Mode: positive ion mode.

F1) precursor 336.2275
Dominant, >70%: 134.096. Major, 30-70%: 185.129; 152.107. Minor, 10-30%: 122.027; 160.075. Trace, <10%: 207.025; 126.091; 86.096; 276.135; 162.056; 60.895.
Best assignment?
C18H30N3O3+ fits the precursor and fragments; [M+H]+ of C18H29N3O3. Structure not assigned. RT = 8.0 min.
Peak formulas, by exact mass: 185.129 C9H17N2O2+; 162.056 C9H8NO2+; 160.075 C10H10NO+; 152.107 C9H14NO+; 134.096 C9H12N+; 126.091 C7H12NO+; 86.096 C5H12N+

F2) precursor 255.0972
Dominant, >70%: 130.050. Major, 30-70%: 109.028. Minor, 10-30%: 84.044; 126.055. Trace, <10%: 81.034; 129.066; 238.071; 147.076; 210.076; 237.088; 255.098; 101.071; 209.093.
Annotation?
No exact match. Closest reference: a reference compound, CC=CC=CC(=O)NC(CCC(N)=O)C(=O)O ([M+H]+ 241.1183), shifted by +13.9793 (+O -H2). Ion C11H15N2O5+, neutral C11H14N2O5. Most simply CH2 oxidized to a carbonyl, position undetermined. The formula is firmer than the structure. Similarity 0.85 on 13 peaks. RT = 8.0 min.
Peak formulas, by exact mass: 255.098 C11H15N2O5+ (precursor); 238.071 C11H12NO5+ loss of NH3; 210.076 C10H12NO4+ loss of CH3NO; 209.093 C10H13N2O3+ loss of CH2O2; 147.076 C5H11N2O3+; 130.050 C5H8NO3+; 129.066 C5H9N2O2+; 126.055 C6H8NO2+; 109.028 C6H5O2+; 101.071 C4H9N2O+; 84.044 C4H6NO+; 81.034 C5H5O+

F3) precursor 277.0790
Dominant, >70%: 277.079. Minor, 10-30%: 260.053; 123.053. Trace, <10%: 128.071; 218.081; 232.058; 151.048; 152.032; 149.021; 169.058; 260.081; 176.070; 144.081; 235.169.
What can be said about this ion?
Ion C11H14N2NaO5+, likely [M+Na]+ of C11H14N2O5; structure open. Class: Carboxylic acids and derivatives. (p = 0.98). RT = 8.1 min.
Peak formulas, by exact mass: 277.079 C11H14N2NaO5+ (precursor); 260.053 C11H11NNaO5+ loss of NH3; 232.058 C10H11NNaO4+ loss of CH3NO; 152.032 C5H7NNaO3+; 151.048 C5H8N2NaO2+; 149.021 C6H6NaO3+; 128.071 C6H10NO2+; 123.053 C4H8N2NaO+
Possible structures for C11H14N2O5 [M+Na]+ (probability): Cc1occc1C(=O)NC(CCC(N)=O)C(=O)O: 13%; 5-amino-2-[[2-(furan-2-yl)acetyl]amino]-5-oxopentanoic acid, NC(=O)CCC(NC(=O)Cc1ccco1)C(=O)O (in silico): 12%; other: 75%

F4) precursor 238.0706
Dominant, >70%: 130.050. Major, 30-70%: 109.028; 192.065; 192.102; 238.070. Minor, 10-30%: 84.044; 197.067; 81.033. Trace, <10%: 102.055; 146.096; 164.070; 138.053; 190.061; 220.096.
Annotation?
Composition C11H12NO5+; not identified further. Class: Carboxylic acids and derivatives. (p = 0.98). RT = 8.1 min.
Peak formulas, by exact mass: 238.070 C11H12NO5+ (precursor); 192.065 C10H10NO3+ loss of CH2O2; 164.070 C9H10NO2+ loss of C2H2O3; 130.050 C5H8NO3+; 109.028 C6H5O2+; 102.055 C4H8NO2+; 84.044 C4H6NO+; 81.033 C5H5O+

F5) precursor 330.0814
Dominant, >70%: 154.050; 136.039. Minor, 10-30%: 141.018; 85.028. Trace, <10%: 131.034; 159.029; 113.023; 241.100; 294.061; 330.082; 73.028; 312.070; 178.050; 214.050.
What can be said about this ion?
Composition C13H16NO9+; not identified further. Class: Organooxygen compounds. (p = 0.97). RT = 8.1 min.
Peak formulas, by exact mass: 330.082 C13H16NO9+ (precursor); 294.061 C13H12NO7+ loss of 2 H2O; 159.029 C6H7O5+; 154.050 C7H8NO3+; 141.018 C6H5O4+; 136.039 C7H6NO2+; 131.034 C5H7O4+; 113.023 C5H5O3+; 85.028 C4H5O2+; 73.028 C3H5O2+

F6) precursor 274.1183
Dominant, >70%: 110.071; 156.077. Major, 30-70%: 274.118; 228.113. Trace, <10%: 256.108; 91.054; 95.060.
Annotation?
Level 2: C14H15N3O3 | [M+H]+ | O=C(Cc1ccccc1)NC(Cc1cnc[nH]1)C(=O)O. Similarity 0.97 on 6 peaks. RT = 8.1 min.
Peak formulas, by exact mass: 274.118 C14H16N3O3+ (precursor); 256.108 C14H14N3O2+ loss of H2O; 228.113 C13H14N3O+ loss of CH2O2; 156.077 C6H10N3O2+ (*NC(Cc1cnc[nH]1)C(=O)O); 110.071 C5H8N3+ histidine immonium; 95.060 C5H7N2+; 91.054 C7H7+ benzyl/tropylium

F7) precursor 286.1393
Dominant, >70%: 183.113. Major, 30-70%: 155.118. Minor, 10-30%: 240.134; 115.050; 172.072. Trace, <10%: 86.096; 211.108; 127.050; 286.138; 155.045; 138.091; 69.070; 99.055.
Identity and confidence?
Composition C12H20N3O5+; not identified further. (p = 0.99). RT = 8.1 min.
Peak formulas, by exact mass: 286.138 C12H20N3O5+ (precursor); 240.134 C11H18N3O3+ loss of CH2O2; 211.108 C10H15N2O3+ loss of C2H5NO2; 183.113 C9H15N2O2+; 172.072 C6H10N3O3+; 155.118 C8H15N2O+; 127.050 C5H7N2O2+; 115.050 C4H7N2O2+; 86.096 C5H12N+

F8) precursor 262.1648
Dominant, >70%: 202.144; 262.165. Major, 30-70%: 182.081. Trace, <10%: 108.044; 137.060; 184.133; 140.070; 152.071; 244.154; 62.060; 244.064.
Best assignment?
Ion C12H24NO5+, likely [M+H]+ of C12H23NO5; structure open. (p = 0.79). RT = 8.1 min.
Peak formulas, by exact mass: 262.165 C12H24NO5+ (precursor); 202.144 C10H20NO3+ loss of C2H4O2; 182.081 C9H12NO3+ loss of C3H12O2; 137.060 C8H9O2+; 108.044 C6H6NO+

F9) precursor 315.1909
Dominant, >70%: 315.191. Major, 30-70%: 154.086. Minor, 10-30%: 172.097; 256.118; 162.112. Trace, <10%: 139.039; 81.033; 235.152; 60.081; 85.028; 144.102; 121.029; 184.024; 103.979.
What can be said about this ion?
Composition C15H27N2O5+; not identified further. (p = 0.94). RT = 8.1 min.
Peak formulas, by exact mass: 315.191 C15H27N2O5+ (precursor); 256.118 C12H18NO5+ loss of C3H9N; 172.097 C8H14NO3+; 162.112 C7H16NO3+; 154.086 C8H12NO2+; 139.039 C7H7O3+; 81.033 C5H5O+; 60.081 C3H10N+

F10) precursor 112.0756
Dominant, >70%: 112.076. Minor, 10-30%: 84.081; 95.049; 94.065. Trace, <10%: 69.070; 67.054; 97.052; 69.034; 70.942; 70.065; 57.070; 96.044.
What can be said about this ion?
Composition C6H10NO+; not identified further. (p = 1.00). RT = 8.1 min.
Peak formulas, by exact mass: 112.076 C6H10NO+ (precursor); 95.049 C6H7O+ loss of NH3; 94.065 C6H8N+ loss of H2O; 84.081 C5H10N+ loss of CO; 70.065 C4H8N+ loss of C2H2O; 69.070 C5H9+ loss of HNCO; 69.034 C4H5O+ loss of C2H5N; 67.054 C5H7+ loss of CH3NO

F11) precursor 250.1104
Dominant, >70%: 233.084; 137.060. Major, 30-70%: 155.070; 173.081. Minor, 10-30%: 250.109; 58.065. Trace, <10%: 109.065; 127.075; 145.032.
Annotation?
Ion C10H20NO4S+, likely [M+NH4]+ of C10H16O4S; structure open. (p = 0.91). RT = 8.1 min.
Peak formulas, by exact mass: 250.109 C10H20NO4S+ (precursor); 233.084 C10H17O4S+ loss of NH3; 173.081 C8H13O4+ loss of C2H7NS; 155.070 C8H11O3+ loss of C2H9NOS; 137.060 C8H9O2+; 127.075 C7H11O2+; 109.065 C7H9O+

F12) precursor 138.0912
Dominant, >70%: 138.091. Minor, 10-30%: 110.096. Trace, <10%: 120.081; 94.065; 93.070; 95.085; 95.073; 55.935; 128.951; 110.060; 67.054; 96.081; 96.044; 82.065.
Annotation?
Composition C8H12NO+; not identified further. (p = 1.00). RT = 8.1 min.
Peak formulas, by exact mass: 138.091 C8H12NO+ (precursor); 120.081 C8H10N+ loss of H2O; 110.096 C7H12N+ loss of CO; 110.060 C6H8NO+ loss of C2H4; 96.081 C6H10N+ loss of C2H2O; 96.044 C5H6NO+ loss of C3H6; 95.085 C7H11+ loss of HNCO; 94.065 C6H8N+ loss of C2H4O; 93.070 C7H9+ loss of CH3NO; 82.065 C5H8N+ loss of C3H4O; 67.054 C5H7+ loss of C3H5NO

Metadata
Organism: Homo sapiens
Preparation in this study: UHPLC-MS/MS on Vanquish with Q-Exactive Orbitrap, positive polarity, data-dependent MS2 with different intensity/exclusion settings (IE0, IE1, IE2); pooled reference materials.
This injection: treatment: nonsmokers; material: urine; method: LC-MS/MS positive, data-dependent MS2 setting IE1
Study: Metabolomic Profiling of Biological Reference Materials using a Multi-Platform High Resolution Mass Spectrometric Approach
Keywords: Metabolomics, Biofluid
MassIVE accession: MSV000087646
